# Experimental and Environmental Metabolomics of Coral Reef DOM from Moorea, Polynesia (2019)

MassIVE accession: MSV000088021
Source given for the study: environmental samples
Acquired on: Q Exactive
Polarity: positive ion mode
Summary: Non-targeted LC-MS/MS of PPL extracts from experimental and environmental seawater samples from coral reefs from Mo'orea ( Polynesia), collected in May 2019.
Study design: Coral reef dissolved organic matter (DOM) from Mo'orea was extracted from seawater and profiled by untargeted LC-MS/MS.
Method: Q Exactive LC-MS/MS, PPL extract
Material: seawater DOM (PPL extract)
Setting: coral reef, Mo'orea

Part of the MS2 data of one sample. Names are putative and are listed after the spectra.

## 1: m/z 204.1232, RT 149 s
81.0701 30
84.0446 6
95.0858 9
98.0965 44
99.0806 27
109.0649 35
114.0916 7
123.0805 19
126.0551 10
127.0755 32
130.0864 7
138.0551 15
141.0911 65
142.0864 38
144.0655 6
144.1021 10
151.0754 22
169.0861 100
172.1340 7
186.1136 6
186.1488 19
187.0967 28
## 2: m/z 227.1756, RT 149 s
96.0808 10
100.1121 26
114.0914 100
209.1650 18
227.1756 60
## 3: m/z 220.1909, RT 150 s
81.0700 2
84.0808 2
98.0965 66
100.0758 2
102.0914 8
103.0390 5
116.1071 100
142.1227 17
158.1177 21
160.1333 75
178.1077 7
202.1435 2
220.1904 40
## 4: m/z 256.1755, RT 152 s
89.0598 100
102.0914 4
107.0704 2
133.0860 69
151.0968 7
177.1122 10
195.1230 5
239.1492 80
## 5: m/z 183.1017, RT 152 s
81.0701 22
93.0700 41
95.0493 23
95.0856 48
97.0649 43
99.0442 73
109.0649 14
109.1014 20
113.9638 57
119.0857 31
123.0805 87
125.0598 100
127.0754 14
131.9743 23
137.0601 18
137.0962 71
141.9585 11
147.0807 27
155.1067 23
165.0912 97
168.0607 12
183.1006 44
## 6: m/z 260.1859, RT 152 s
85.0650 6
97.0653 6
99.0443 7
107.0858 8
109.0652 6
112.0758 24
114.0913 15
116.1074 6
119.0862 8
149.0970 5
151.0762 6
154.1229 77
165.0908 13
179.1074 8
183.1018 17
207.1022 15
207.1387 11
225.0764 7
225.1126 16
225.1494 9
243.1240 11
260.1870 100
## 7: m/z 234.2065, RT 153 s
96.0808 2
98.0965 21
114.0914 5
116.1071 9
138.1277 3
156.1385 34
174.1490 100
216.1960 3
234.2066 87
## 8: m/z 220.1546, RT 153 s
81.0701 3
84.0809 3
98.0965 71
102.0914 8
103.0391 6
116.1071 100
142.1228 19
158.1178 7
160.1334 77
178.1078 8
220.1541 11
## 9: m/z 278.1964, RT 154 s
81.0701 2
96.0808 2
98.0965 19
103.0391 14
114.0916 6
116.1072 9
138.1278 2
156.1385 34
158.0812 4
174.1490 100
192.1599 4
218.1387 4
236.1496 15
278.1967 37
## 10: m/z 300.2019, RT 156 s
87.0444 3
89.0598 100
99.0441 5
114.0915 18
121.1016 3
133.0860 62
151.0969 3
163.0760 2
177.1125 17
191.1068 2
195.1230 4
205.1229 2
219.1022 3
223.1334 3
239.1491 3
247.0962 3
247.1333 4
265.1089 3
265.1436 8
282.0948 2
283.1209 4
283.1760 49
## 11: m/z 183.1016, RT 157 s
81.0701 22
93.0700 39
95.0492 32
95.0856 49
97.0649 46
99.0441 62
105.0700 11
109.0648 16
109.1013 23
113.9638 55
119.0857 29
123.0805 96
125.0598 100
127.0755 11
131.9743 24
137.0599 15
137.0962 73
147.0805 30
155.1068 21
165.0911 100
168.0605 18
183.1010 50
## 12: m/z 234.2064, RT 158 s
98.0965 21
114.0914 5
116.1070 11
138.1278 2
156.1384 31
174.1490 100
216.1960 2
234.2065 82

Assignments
1 (204.1232): The ion is C9H18NO4+.
Fragment ions: 81.0701: C6H9+ (C3H9NO4 lost); 95.0858: C7H11+ (C2H7NO4 lost); 99.0806: C6H11O+ (C3H7NO3 lost); 109.0649: C7H9O+ (C2H9NO3 lost); 123.0805: C8H11O+ (CH7NO3 lost); 127.0755: C7H11O2+ (C2H7NO2 lost); 141.0911: C8H13O2+ (CH5NO2 lost); 151.0754: C9H11O2+ (2 H2O + NH3 lost); 169.0861: C9H13O3+ (H2O + NH3 lost); 186.1136: C9H16NO3+ (H2O lost); 187.0967: C9H15O4+ (NH3 lost)
2 (227.1756): The ion is C12H23N2O2+.
Fragment ions: 96.0808: C6H10N+ (C6H13NO2 lost); 100.1121: C6H14N+ (C6H9NO2 lost); 114.0914: C6H12NO+ (C6H11NO lost); 209.1650: C12H21N2O+ (H2O lost); 227.1756: precursor
3 (220.1909): The ion is C11H26NO3+.
Fragment ions: 98.0965: C6H12N+ (C5H14O3 lost); 102.0914: C5H12NO+ (C6H14O2 lost); 103.0390: C4H7O3+ (C7H19N lost); 116.1071: C6H14NO+ (C5H12O2 lost); 142.1227: C8H16NO+ (C3H10O2 lost); 158.1177: C8H16NO2+ (C3H10O lost); 160.1333: C8H18NO2+ (C3H8O lost); 220.1904: precursor
4 (256.1755): C10H22O6, seen as [M+NH4]+; assigned to pentaethylene glycol, OCCOCCOCCOCCOCCO.
Structure candidates for C10H22O6 [M+NH4]+, most likely first: pentaethylene glycol, OCCOCCOCCOCCOCCO, p=91%; not listed, p=9%
Fragment ions: 89.0598: C4H9O2+ (C6H17NO4 lost); 133.0860: C6H13O3+ (C4H13NO3 lost); 151.0968: C6H15O4+ (C4H11NO2 lost); 177.1122: C8H17O4+ (C2H9NO2 lost); 195.1230: C8H19O5+ (C2H7NO lost); 239.1492: C10H23O6+ (NH3 lost)
5 (183.1017): The ion is C10H15O3+.
Fragment ions: 81.0701: C6H9+ (C4H6O3 lost); 93.0700: C7H9+ (C3H6O3 lost); 95.0493: C6H7O+ (C4H8O2 lost); 95.0856: C7H11+ (C3H4O3 lost); 97.0649: C6H9O+ (C4H6O2 lost); 99.0442: C5H7O2+ (C5H8O lost); 109.0649: C7H9O+ (C3H6O2 lost); 109.1014: C8H13+ (C2H2O3 lost); 119.0857: C9H11+ (CH2O2 + H2O lost); 123.0805: C8H11O+ (C2H4O2 lost); 125.0598: C7H9O2+ (C3H6O lost); 127.0754: C7H11O2+ (C3H4O lost); 137.0601: C8H9O2+ (C2H6O lost); 137.0962: C9H13O+ (CH2O2 lost); 147.0807: C10H11O+ (2 H2O lost); 155.1067: C9H15O2+ (CO lost); 165.0912: C10H13O2+ (H2O lost); 183.1006: precursor
6 (260.1859): The ion is C13H26NO4+.
Fragment ions: 85.0650: C5H9O+ (C8H17NO3 lost); 97.0653: C6H9O+ (C7H17NO3 lost); 99.0443: C5H7O2+ (C8H19NO2 lost); 107.0858: C8H11+ (C5H15NO4 lost); 109.0652: C7H9O+ (C6H17NO3 lost); 119.0862: C9H11+ (C4H15NO4 lost); 149.0970: C10H13O+ (C3H13NO3 lost); 154.1229: C9H16NO+ (C4H10O3 lost); 165.0908: C10H13O2+ (C3H13NO2 lost); 179.1074: C11H15O2+ (C2H11NO2 lost); 183.1018: C10H15O3+ (C3H11NO lost); 207.1387: C13H19O2+ (2 H2O + NH3 lost); 225.1494: C13H21O3+ (H2O + NH3 lost); 260.1870: precursor
7 (234.2065): The ion is C12H28NO3+. Likely class: Organooxygen compounds.
Fragment ions: 98.0965: C6H12N+ (C6H16O3 lost); 114.0914: C6H12NO+ (C6H16O2 lost); 116.1071: C6H14NO+ (C6H14O2 lost); 156.1385: C9H18NO+ (C3H10O2 lost); 174.1490: C9H20NO2+ (C3H8O lost); 234.2066: precursor
8 (220.1546): The ion is C10H22NO4+.
Fragment ions: 98.0965: C6H12N+ (C4H10O4 lost); 102.0914: C5H12NO+ (C5H10O3 lost); 103.0391: C4H7O3+ (C6H15NO lost); 116.1071: C6H14NO+ (C4H8O3 lost); 142.1228: C8H16NO+ (C2H6O3 lost); 158.1178: C8H16NO2+ (C2H6O2 lost); 160.1334: C8H18NO2+ (C2H4O2 lost); 178.1078: C7H16NO4+ (C3H6 lost); 220.1541: precursor
9 (278.1964): The ion is C13H28NO5+.
Fragment ions: 98.0965: C6H12N+ (C7H16O5 lost); 103.0391: C4H7O3+ (C9H21NO2 lost); 114.0916: C6H12NO+ (C7H16O4 lost); 116.1072: C6H14NO+ (C7H14O4 lost); 156.1385: C9H18NO+ (C4H10O4 lost); 174.1490: C9H20NO2+ (C4H8O3 lost); 236.1496: C10H22NO5+ (C3H6 lost); 278.1967: precursor
10 (300.2019): C12H26O7, seen as [M+NH4]+; assigned to Hexaethylene glycol, OCCOCCOCCOCCOCCOCCO.
Structure candidates for C12H26O7 [M+NH4]+, most likely first: Hexaethylene glycol, OCCOCCOCCOCCOCCOCCO, p=92%; not listed, p=8%
Fragment ions: 89.0598: C4H9O2+; 99.0441: C5H7O2+; 133.0860: C6H13O3+ (C6H17NO4 lost); 283.1760: C12H27O7+ (NH3 lost)
11 (183.1016): The ion is C10H15O3+.
Fragment ions: 81.0701: C6H9+ (C4H6O3 lost); 93.0700: C7H9+ (C3H6O3 lost); 95.0492: C6H7O+ (C4H8O2 lost); 95.0856: C7H11+ (C3H4O3 lost); 97.0649: C6H9O+ (C4H6O2 lost); 99.0441: C5H7O2+ (C5H8O lost); 105.0700: C8H9+ (C2H6O3 lost); 109.0648: C7H9O+ (C3H6O2 lost); 109.1013: C8H13+ (C2H2O3 lost); 119.0857: C9H11+ (CH2O2 + H2O lost); 123.0805: C8H11O+ (C2H4O2 lost); 125.0598: C7H9O2+ (C3H6O lost); 127.0755: C7H11O2+ (C3H4O lost); 137.0599: C8H9O2+ (C2H6O lost); 137.0962: C9H13O+ (CH2O2 lost); 147.0805: C10H11O+ (2 H2O lost); 155.1068: C9H15O2+ (CO lost); 165.0911: C10H13O2+ (H2O lost); 183.1010: precursor
12 (234.2064): The ion is C12H28NO3+.
Fragment ions: 98.0965: C6H12N+ (C6H16O3 lost); 114.0914: C6H12NO+ (C6H16O2 lost); 116.1070: C6H14NO+ (C6H14O2 lost); 156.1384: C9H18NO+ (C3H10O2 lost); 174.1490: C9H20NO2+ (C3H8O lost); 234.2065: precursor
